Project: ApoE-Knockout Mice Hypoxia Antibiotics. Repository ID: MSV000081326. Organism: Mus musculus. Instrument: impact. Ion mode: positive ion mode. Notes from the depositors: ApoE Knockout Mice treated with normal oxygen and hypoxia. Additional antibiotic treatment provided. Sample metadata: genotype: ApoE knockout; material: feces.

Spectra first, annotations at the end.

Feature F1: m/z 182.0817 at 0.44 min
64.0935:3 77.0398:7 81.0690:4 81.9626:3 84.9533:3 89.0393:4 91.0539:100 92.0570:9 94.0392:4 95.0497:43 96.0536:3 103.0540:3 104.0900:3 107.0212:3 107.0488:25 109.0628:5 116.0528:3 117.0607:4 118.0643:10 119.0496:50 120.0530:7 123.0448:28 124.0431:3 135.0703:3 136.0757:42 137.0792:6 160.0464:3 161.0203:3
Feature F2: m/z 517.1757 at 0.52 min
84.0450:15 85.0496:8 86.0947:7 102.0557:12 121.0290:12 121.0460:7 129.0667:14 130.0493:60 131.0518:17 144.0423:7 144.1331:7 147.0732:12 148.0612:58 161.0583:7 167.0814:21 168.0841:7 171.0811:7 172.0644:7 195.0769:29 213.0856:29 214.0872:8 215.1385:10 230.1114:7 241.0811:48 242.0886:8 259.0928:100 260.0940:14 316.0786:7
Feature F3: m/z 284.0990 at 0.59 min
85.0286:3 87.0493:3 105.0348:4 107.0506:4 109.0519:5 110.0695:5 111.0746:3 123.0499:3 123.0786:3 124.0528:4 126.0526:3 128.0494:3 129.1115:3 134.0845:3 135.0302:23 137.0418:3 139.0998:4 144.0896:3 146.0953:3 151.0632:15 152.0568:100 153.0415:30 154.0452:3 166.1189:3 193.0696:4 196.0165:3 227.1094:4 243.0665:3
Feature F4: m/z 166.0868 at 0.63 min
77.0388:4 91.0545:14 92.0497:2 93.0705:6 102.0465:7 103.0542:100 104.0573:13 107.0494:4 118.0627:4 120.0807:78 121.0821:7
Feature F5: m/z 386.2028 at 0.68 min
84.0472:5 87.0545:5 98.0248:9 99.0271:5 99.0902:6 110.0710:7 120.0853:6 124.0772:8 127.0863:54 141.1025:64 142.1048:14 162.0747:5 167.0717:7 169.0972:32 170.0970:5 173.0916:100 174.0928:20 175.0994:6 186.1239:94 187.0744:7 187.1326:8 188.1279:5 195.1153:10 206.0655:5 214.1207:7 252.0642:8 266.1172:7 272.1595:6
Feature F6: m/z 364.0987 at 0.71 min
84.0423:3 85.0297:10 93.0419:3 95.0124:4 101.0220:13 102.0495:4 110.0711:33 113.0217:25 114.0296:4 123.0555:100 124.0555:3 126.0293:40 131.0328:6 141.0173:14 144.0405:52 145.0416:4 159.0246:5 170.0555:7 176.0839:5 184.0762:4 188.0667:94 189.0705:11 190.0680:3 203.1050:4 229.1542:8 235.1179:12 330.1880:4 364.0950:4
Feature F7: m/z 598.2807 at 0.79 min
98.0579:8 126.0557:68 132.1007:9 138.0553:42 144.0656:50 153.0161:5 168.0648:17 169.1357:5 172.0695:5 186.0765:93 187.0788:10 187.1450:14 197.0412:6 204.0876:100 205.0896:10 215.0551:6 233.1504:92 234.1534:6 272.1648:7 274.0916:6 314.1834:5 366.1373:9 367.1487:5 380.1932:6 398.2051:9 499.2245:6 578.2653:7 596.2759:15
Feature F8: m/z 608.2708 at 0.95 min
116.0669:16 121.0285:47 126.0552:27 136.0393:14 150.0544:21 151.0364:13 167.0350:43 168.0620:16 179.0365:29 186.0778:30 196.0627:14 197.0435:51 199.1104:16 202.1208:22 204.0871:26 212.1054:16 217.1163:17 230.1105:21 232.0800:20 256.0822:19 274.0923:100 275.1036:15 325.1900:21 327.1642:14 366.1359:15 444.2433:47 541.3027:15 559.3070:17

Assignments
F1 (182.0817): [M+H]+ of C9H11NO3. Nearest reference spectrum Tyrosine, NC(Cc1ccc(O)cc1)C(=O)O; the fit is partial, so an isomer is as likely. Belongs to Organic acids and derivatives / Carboxylic acids and derivatives.
Peaks: 91.0539 = C7H7+; 95.0497 = C6H7O+; 107.0488 = C7H7O+; 119.0496 = C8H7O+; 123.0448 = C7H7O2+; 136.0757 = C8H10NO+
F2 (517.1757): Ion formula C20H29N4O12+; adduct and structure open. Class: Carboxylic acids and derivatives. Estimated probability 0.92.
Peaks: 84.0450 = C4H6NO+; 102.0557 = C4H8NO2+; 121.0290 = C7H5O2+; 129.0667 = C5H9N2O2+; 130.0493 = C5H8NO3+; 148.0612 = C5H10NO4+; 167.0814 = C8H11N2O2+; 171.0811 = C12H11O+; 195.0769 = C9H11N2O3+; 215.1385 = C10H19N2O3+; 241.0811 = C10H13N2O5+; 259.0928 = C10H15N2O6+; 316.0786 = C11H14N3O8+
F3 (284.0990): Ion C10H14N5O5+, likely [M+H]+ of C10H13N5O5; structure open. Class: Purine nucleosides.
Peaks: 135.0302 = C5H3N4O+; 151.0632 = C8H9NO2+•; 152.0568 = C5H6N5O+; 153.0415 = C5H5N4O2+
Candidates for C10H13N5O5 [M+H]+, with the chance of each: Guanosine, Nc1nc2c(ncn2C2OC(CO)C(O)C2O)c(=O)[nH]1 41%; other 59%
F4 (166.0868): C9H11NO2, seen as [M+H]+; assigned to Phenylalanine, NC(Cc1ccccc1)C(=O)O.
Peaks: 91.0545 = C7H7+ benzyl/tropylium; 93.0705 = C7H9+; 103.0542 = C8H7+; 120.0807 = C8H10N+ phenylalanine immonium
Candidates for C9H11NO2 [M+H]+, with the chance of each: Phenylalanine, NC(Cc1ccccc1)C(=O)O 91%; other 9%
F5 (386.2028): Ion C16H28N5O6+, likely [M+H]+ of C16H27N5O6; structure open. Estimated probability 0.94.
Peaks: 87.0545 = C3H7N2O+; 110.0710 = C5H8N3+; 127.0863 = C6H11N2O+; 141.1025 = C7H13N2O+; 169.0972 = C8H13N2O2+; 170.0970 = C12H12N+; 173.0916 = C7H13N2O3+; 186.1239 = C8H16N3O2+; 187.0744 = C12H11O2+; 187.1326 = C10H19O3+; 206.0655 = C7H12NO6+; 272.1595 = C12H22N3O4+
Candidates for C16H27N5O6 [M+H]+, with the chance of each: CC(C)C(NC(=O)C(N)CC(N)=O)C(=O)N1CCCC1C(=O)NCC(=O)O (in silico) 18%; other 82%
F6 (364.0987): Ion C12H18N3O10+, likely [M+H]+ of C12H17N3O10; structure open. Class: Organooxygen compounds.
Peaks: 95.0124 = C5H3O2+; 110.0711 = C5H8N3+; 113.0217 = C3H3N3O2+•; 123.0555 = C6H7N2O+; 126.0293 = C4H4N3O2+; 144.0405 = C4H6N3O3+; 170.0555 = C6H8N3O3+; 188.0667 = C6H10N3O4+; 364.0950 = C12H18N3O10+ precursor
Candidates for C12H17N3O10 [M+H]+, with the chance of each: O=C(O)C1OC(OCCn2c([N+](=O)[O-])cnc2CO)C(O)C(O)C1O 48%; O=C(O)C1OC(OCc2ncc([N+](=O)[O-])n2CCO)C(O)C(O)C1O (in silico) 8%; other 44%
F7 (598.2807): Ion C24H44N3O14+, likely [M+H]+ of C24H43N3O14; structure open. Class: Organooxygen compounds.
Peaks: 126.0557 = C6H8NO2+; 138.0553 = C7H8NO2+; 144.0656 = C6H10NO3+; 168.0648 = C8H10NO3+; 186.0765 = C8H12NO4+; 187.1450 = C9H19N2O2+; 197.0412 = C4H9N2O7+; 204.0876 = C8H14NO5+; 215.0551 = C9H11O6+; 233.1504 = C10H21N2O4+; 272.1648 = C17H22NO2+; 274.0916 = C11H16NO7+; 366.1373 = C9H24N3O12+; 380.1932 = C16H30NO9+
Candidates for C24H43N3O14 [M+H]+, with the chance of each: CCC(C)C(NC(=O)C(N)C(C)OC1OC(CO)C(O)C(OC2OC(CO)C(O)C(O)C2O)C1NC(C)=O)C(=O)O (in silico) 8%; CC(=O)NC1C(OC(C)C(N)C(=O)NC(CC(C)C)C(=O)O)OC(CO)C(O)C1OC1OC(CO)C(O)C(O)C1O (in silico) 4%; other 88%
F8 (608.2708): No annotation.
